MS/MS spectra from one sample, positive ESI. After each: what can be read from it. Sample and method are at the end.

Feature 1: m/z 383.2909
57.0704 68 C4H9+
71.0858 92 C5H11+
81.0701 46 C6H9+
95.0856 74 C7H11+
121.1015 201 C9H13+
134.0968 102 C9H12N+
148.1124 80 C10H14N+
149.0963 124 C10H13O+
166.1229 133 C10H16NO+
167.1069 198 C10H15O2+
176.1074 228 C11H14NO+
194.1183 999 C11H16NO2+ loss of C10H23NO2
195.1217 122
212.1286 607 C11H18NO3+ loss of C10H21NO
213.1321 67
254.1387 47 C13H20NO4+ loss of C8H19N
324.2537 74 C19H34NO3+ loss of C2H5NO
343.2223 75
Identity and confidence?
Ion C21H39N2O4+, likely [M+NH4]+ of C21H35NO4; structure open. Observed at 5.5 min.

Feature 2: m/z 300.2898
55.0547 44 C4H7+
57.0703 65 C4H9+
62.0605 567 C2H8NO+
67.0546 50 C5H7+
69.0702 109 C5H9+
71.0858 59 C5H11+
81.0701 154 C6H9+
83.0857 132 C6H11+
95.0856 213 C7H11+
97.1013 73 C7H13+
107.0857 40 C8H11+ loss of C10H27NO2
109.1014 137 C8H13+ loss of C10H25NO2
121.1014 51 C9H13+ loss of C9H25NO2
123.1171 53 C9H15+ loss of C9H23NO2
135.1173 42 C10H15+ loss of C8H23NO2
283.2632 999 C18H35O2+ loss of NH3
284.2667 229
300.2899 61 C18H38NO2+ (precursor)
What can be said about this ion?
N-acylethanolamine; NAE 16:0; C18H37NO2; [M+H]+. The spectrum gives chain length, not branching or attachment site. Observed at 5.5 min.

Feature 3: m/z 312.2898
57.0704 122 C4H9+
58.0656 50
67.0546 52 C5H7+
69.0702 76 C5H9+
71.0858 95 C5H11+
76.0759 63
81.0700 107 C6H9+
83.0856 81 C6H11+
85.1013 67 C6H13+
88.0758 999 C4H10NO+
89.0791 52
95.0855 130 C7H11+
97.1013 48 C7H13+
109.1014 80 C8H13+
123.1170 41 C9H15+ loss of C10H23NO2
242.2478 202
312.2896 115 C19H38NO2+ (precursor)
Identity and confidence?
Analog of C15-HSL (CCCCCCCCCCCCCCC(=O)NC1CCOC1=O); mass difference -13.9793, +H2 -O. That gives C19H37NO2 ([M+H]+). The link is tentative. Observed at 5.6 min.

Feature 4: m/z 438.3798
57.0704 118 C4H9+
71.0858 138 C5H11+
81.0700 51 C6H9+
85.1013 68 C6H13+
89.0598 999
90.0631 47
95.0856 69 C7H11+
133.0863 637
151.0967 47 C6H15O4+
177.1126 84
239.1489 560 C10H23O6+ loss of C13H29N
240.1524 48
421.3538 47 C23H49O6+ loss of NH3
Annotation?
Ion C23H52NO6+, likely [M+NH4]+ of C23H48O6; structure open. Observed at 5.6 min.
Possible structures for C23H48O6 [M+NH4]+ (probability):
2-[2-[2-[2-(2-tridecoxyethoxy)ethoxy]ethoxy]ethoxy]ethanol, CCCCCCCCCCCCCOCCOCCOCCOCCOCCO: 0.30
none of these: 0.70

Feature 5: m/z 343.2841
55.0547 206 C4H7+
57.0704 385 C4H9+
67.0546 272 C5H7+
69.0702 999 C5H9+
71.0859 168 C5H11+
81.0701 436 C6H9+
83.0857 652 C6H11+
87.0265 154
95.0856 646 C7H11+
97.1013 286 C7H13+
105.0337 198
109.1014 245 C8H13+
111.1171 198 C8H15+
163.0755 262
240.2689 322
279.2320 256
298.2565 186
327.2357 150
Best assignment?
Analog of FA 16:1; mass difference +88.0524, +C4H8O2. Likely C20H38O4, observed as [M+H]+. The link is tentative. Observed at 5.6 min.

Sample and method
Species: Mus musculus
Acquired on: Q Exactive
Run details: time: 10 weeks; material: blood plasma
Dataset: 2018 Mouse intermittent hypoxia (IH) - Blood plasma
